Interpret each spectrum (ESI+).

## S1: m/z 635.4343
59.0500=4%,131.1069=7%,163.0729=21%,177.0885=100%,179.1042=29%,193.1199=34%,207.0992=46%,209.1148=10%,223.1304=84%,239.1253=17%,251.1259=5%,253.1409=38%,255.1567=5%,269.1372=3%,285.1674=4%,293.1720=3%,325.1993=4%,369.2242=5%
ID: Not annotated. Observed at 8.0 min.

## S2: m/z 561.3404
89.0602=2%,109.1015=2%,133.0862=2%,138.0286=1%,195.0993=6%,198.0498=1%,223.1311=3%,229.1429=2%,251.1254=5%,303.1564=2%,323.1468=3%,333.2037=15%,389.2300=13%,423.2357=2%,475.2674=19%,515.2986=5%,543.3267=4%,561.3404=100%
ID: Ion C30H50NaO8+, likely [M+Na]+ of C30H50O8; structure open. Observed at 8.2 min.
Annotated peaks: m/z 561.3404 C30H50NaO8+ precursor; m/z 515.2986 C28H44NaO7+ (C2H6O lost); m/z 423.2357 C21H36NaO7+; m/z 389.2300 C21H34NaO5+; m/z 333.2037 C18H30NaO4+; m/z 323.1468 C15H24NaO6+; m/z 303.1564 C16H24NaO4+; m/z 251.1254 C12H20NaO4+; m/z 229.1429 C12H21O4+; m/z 223.1311 C11H20NaO3+; m/z 195.0993 C9H16NaO3+; m/z 109.1015 C8H13+

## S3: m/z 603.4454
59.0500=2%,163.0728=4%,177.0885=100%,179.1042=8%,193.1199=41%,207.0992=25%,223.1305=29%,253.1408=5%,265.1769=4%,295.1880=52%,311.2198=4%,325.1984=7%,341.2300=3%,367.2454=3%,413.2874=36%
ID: Unassigned. Observed at 8.0 min.

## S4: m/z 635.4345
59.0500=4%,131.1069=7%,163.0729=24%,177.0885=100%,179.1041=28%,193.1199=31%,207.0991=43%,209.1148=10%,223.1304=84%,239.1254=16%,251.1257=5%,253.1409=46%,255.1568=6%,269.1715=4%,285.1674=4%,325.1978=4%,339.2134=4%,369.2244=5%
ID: Unknown. Observed at 8.0 min.

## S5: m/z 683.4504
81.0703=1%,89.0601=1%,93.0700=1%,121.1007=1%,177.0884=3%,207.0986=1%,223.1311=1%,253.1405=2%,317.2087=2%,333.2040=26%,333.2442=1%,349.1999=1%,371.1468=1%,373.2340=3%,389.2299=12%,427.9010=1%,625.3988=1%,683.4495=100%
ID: Ion C39H64NaO8+, likely [M+Na]+ of C39H64O8; structure open. Likely class: Fatty Acyls. Observed at 7.9 min.
Annotated peaks: m/z 683.4495 C39H64NaO8+ precursor; m/z 389.2299 C21H34NaO5+; m/z 373.2340 C21H34NaO4+; m/z 371.1468 C19H24NaO6+; m/z 333.2442 C21H33O3+; m/z 333.2040 C18H30NaO4+; m/z 317.2087 C18H30NaO3+; m/z 253.1405 C12H22NaO4+; m/z 223.1311 C11H20NaO3+; m/z 207.0986 C10H16NaO3+; m/z 177.0884 C9H14NaO2+

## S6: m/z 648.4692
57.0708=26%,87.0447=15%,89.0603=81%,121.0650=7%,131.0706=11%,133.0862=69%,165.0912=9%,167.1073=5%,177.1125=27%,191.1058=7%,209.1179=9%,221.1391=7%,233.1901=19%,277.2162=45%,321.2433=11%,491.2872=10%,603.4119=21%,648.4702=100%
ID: Ion C34H66NO10+, likely [M+NH4]+ of C34H62O10; structure open. Likely class: Benzene and substituted derivatives. Observed at 8.2 min.
Annotated peaks: m/z 648.4702 C34H66NO10+ precursor; m/z 603.4119 C32H59O10+ (C2H7N lost); m/z 491.2872 C24H43O10+; m/z 321.2433 C20H33O3+; m/z 277.2162 C18H29O2+; m/z 233.1901 C16H25O+; m/z 209.1179 C12H17O3+; m/z 167.1073 C10H15O2+; m/z 165.0912 C10H13O2+; m/z 131.0706 C6H11O3+; m/z 121.0650 C8H9O+; m/z 87.0447 C4H7O2+; m/z 57.0708 C4H9+
Chance of each structure for C34H62O10 [M+NH4]+: CCOCCOCCOCCOCCOCCOCCOCCOCCOCCOc1ccc(C(C)(C)CC(C)(C)C)cc1 (in silico): 19%; not listed: 81%

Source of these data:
Species: Melilotus officinalis
Instrument: Orbitrap Fusion
Material: flower
Setting: botanical garden, adult live plants
Study: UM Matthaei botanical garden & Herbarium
